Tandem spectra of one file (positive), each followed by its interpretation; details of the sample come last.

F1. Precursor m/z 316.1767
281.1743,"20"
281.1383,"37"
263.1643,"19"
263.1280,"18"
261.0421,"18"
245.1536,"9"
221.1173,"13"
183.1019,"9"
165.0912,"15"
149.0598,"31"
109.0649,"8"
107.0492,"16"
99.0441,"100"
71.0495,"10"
Likely formula C15H22O6 ([M+NH4]+, ion C15H26NO6+). Estimated probability 0.99. Retention time: 2.2 min.
Annotated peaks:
  71.0495 C4H7O+
  99.0441 C5H7O2+
  107.0492 C7H7O+
  109.0649 C7H9O+
  149.0598 C9H9O2+
  165.0912 C10H13O2+
  183.1019 C10H15O3+
  221.1173 C13H17O3+
  263.1280 C15H19O4+
  281.1383 C15H21O5+

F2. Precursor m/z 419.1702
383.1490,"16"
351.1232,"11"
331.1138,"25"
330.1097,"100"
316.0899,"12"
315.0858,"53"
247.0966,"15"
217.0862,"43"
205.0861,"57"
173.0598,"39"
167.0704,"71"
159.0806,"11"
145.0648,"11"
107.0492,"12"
[M+H]+ of C22H26O8. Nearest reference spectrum syringaresinol, COc1cc(C2OCC3C(c4cc(OC)c(O)c(OC)c4)OCC23)cc(OC)c1O; the fit is partial, so an isomer is as likely. (Lignans, neolignans and related compounds / Furanoid lignans). Retention time: 2.2 min.
Annotated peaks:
  107.0492 C7H7O+
  145.0648 C10H9O+
  167.0704 C9H11O3+
  173.0598 C11H9O2+
  205.0861 C12H13O3+
  217.0862 C13H13O3+
  247.0966 C14H15O4+
  315.0858 C17H15O6+
  330.1097 C18H18O6+•
  351.1232 C21H19O5+

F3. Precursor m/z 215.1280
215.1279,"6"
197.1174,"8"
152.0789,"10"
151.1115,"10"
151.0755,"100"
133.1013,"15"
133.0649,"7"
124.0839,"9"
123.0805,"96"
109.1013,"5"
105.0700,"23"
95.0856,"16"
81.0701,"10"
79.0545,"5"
The ion is C11H19O4+. Estimated probability 1.00. Retention time: 2.2 min.
Annotated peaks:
  79.0545 C6H7+
  81.0701 C6H9+
  95.0856 C7H11+
  105.0700 C8H9+
  109.1013 C8H13+
  123.0805 C8H11O+
  133.0649 C9H9O+
  133.1013 C10H13+
  151.0755 C9H11O2+
  151.1115 C10H15O+
  197.1174 C11H17O3+
  215.1279 precursor

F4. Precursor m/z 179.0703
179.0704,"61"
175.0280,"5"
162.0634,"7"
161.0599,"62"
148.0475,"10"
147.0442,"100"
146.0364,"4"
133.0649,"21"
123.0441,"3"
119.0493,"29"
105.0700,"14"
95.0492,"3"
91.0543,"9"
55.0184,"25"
C10H10O3, seen as [M+H]+. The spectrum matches Coniferyl aldehyde, COc1cc(C=CC=O)ccc1O (MSI level 2). Compound class: Benzenoids / Phenols. Retention time: 2.3 min.
Annotated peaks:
  55.0184 C3H3O+
  91.0543 C7H7+ benzyl/tropylium
  95.0492 C6H7O+
  105.0700 C8H9+
  119.0493 C8H7O+
  123.0441 C7H7O2+ from *c1ccc(O)c(OC)c1
  133.0649 C9H9O+
  147.0442 C9H7O2+ coumaroyl acylium
  161.0599 C10H9O2+
  179.0704 precursor

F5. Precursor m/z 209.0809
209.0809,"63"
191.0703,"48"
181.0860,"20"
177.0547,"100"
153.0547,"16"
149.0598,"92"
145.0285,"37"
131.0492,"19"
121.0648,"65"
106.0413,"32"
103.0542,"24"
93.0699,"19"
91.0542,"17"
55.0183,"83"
Tentative: Sinapaldehyde (C11H12O4, [M+H]+), COc1cc(C=CC=O)cc(OC)c1O, or a close isomer. Retention time: 2.3 min.
Annotated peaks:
  55.0183 C3H3O+
  91.0542 C7H7+
  93.0699 C7H9+
  103.0542 C8H7+
  121.0648 C8H9O+
  131.0492 C9H7O+
  145.0285 C9H5O2+
  149.0598 C9H9O2+
  153.0547 C8H9O3+
  177.0547 C10H9O3+
  191.0703 C11H11O3+
  209.0809 precursor

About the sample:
Species: Homo sapiens
Instrument: Q Exactive
Material: arm skin swab
Time: day 6
Method: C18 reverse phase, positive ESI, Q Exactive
Extract: ethanol-water (9:1)
Tags: SEED, untargeted metabolomics, fecal
